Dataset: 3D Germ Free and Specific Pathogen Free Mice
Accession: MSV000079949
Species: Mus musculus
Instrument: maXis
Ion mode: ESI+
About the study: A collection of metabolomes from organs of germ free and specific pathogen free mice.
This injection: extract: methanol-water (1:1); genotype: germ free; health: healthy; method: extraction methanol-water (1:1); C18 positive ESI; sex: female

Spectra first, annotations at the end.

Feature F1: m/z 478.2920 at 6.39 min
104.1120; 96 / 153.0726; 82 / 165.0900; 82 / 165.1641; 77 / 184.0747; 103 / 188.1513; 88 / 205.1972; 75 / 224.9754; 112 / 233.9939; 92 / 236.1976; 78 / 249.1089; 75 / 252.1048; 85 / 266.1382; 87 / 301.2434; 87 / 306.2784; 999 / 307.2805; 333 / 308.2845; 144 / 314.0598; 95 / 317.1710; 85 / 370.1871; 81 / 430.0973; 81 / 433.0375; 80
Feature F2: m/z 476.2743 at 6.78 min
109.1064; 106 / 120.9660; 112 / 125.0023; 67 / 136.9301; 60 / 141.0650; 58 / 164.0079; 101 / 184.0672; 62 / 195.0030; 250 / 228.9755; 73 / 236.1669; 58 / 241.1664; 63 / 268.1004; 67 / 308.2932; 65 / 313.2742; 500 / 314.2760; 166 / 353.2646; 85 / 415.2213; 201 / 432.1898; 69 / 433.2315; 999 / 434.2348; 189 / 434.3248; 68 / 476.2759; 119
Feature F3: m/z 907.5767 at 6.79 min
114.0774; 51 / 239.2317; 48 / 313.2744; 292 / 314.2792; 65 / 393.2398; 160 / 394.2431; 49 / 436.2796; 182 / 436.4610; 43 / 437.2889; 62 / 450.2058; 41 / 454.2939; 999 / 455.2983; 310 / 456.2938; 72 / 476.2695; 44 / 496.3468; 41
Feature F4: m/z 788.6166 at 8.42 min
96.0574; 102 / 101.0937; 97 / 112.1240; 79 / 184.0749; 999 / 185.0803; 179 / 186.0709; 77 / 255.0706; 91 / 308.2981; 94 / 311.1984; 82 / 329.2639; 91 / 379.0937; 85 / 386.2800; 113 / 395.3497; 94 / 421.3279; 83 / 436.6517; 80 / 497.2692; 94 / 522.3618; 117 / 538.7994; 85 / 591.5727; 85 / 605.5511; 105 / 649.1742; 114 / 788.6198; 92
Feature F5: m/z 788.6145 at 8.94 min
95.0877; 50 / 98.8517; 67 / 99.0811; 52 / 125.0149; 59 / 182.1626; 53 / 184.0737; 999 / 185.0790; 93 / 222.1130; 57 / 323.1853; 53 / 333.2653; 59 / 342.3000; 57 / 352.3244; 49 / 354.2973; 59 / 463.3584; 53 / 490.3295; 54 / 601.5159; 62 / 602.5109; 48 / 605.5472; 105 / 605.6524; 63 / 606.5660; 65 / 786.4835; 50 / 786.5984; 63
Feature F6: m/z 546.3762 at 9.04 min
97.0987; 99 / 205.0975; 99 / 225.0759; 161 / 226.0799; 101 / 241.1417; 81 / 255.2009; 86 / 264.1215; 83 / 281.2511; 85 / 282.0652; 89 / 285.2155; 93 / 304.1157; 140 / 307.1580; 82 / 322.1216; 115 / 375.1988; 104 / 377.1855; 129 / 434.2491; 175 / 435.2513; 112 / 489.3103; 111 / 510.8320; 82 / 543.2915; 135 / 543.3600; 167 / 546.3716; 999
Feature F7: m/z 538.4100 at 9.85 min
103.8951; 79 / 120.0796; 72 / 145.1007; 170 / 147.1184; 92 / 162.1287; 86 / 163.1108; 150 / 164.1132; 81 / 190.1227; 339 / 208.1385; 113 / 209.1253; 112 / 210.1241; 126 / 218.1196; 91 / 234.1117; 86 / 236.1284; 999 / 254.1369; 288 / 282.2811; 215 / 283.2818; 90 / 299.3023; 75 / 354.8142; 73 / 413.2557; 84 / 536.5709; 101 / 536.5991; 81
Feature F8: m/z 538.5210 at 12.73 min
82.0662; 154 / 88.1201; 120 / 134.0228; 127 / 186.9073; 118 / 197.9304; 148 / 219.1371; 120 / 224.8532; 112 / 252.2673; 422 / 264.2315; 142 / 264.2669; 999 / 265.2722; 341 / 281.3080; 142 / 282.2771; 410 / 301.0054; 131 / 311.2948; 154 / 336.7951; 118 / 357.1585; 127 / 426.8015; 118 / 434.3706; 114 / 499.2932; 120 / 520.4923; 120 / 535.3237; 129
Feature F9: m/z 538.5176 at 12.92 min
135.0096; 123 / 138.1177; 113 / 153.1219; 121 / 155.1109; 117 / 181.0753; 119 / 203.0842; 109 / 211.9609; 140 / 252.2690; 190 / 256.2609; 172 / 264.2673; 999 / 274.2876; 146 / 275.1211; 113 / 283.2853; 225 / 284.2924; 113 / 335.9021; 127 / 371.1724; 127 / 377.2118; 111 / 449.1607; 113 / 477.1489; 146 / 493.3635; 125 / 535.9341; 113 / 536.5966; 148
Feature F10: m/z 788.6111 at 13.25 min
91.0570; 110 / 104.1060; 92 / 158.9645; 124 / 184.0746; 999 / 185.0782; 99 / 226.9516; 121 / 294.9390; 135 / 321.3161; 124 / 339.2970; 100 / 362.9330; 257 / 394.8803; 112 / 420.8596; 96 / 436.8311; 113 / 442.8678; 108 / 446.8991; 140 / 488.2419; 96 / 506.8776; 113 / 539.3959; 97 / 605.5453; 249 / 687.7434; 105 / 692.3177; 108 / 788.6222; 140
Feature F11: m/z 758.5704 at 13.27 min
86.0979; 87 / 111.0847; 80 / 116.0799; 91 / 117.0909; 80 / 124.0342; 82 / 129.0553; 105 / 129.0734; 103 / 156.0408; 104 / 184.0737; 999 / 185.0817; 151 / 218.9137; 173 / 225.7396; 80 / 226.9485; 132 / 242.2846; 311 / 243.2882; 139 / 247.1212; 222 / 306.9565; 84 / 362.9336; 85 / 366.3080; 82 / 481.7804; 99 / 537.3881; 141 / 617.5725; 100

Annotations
F1 (478.2920): Ion formula C23H45NO7P+; adduct and structure open. Class: Glycerophospholipids.
Structure candidates for C23H44NO7P [M+H]+, most likely first: GP-NAE 18:2, CCCCCC=CCC=CCCCCCCCC(=O)NCCOP(=O)(O)OCC(O)CO, p=0.37 | CCCCCC=CCC=CCCCCCCCC(=O)C(CN)OP(=O)(O)OCC(O)CO, p=0.05 | not listed, p=0.58
F2 (476.2743): Ion formula C21H44NNaO7P+; adduct and structure open. Class: Glycerophospholipids.
F3 (907.5767): Main product ions: 437.2889 C25H41O6+, 436.2796 C21H43NO6P+, 313.2744 C19H37O3+. Ion formula C42H89N2O14P2+; adduct and structure open. Class: Glycerophospholipids. Confidence 1.00.
F4 (788.6166): Fragments are those of a phosphatidylcholine. Mass fits PC 36:1, C44H86NO8P, as [M+H]+. Only the total of carbons and double bonds is known.
F5 (788.6145): phosphatidylcholine; PC 36:1; C44H86NO8P; [M+H]+.
F6 (546.3762): Unknown.
F7 (538.4100): Ion formula C31H56NO6+; adduct and structure open.
Structure candidates, most likely first: Malyngamide E, CCCCCCCC(C)CC(CC=CCCC(=O)NC(COC)C(O)C1=CC(C)C(O)C(C)(C)C1=O)OC as [M+H]+, p=0.14 | CCCCCCCC(C)CC(CC=CCCC(=O)NCC(O)(COC)C1=CC(C)C(O)C(C)(C)C1=O)OC as [M+H]+, p=0.04 | CC(C)CCCC(C)C1CCC2C3C(O)CC4CC(OC(=O)CCC(=O)O)CCC4(C)C3CC(O)C12C as [M+NH4]+, p=0.03 | not listed, p=0.79
F8 (538.5210): Fragments are those of a ceramide. Mass fits Cer 18:1;O2/16:0, C34H67NO3, as [M+H]+.
F9 (538.5176): Assigned ions: 264.2673 C18H34N+, 252.2690 C17H34N+. [M+H]+ of Cer 18:1;O2/16:0, C34H67NO3 (rule-based lipid annotation).
F10 (788.6111): Fragments: 321.3161 C22H41O+, 184.0746 C12H10NO+. Fragments are those of a phosphatidylcholine. Mass fits PC 36:1, C44H86NO8P, as [M+H]+. Only the total of carbons and double bonds is known.
F11 (758.5704): [M+H]+ of PC 34:2, C42H80NO8P (rule-based lipid annotation).
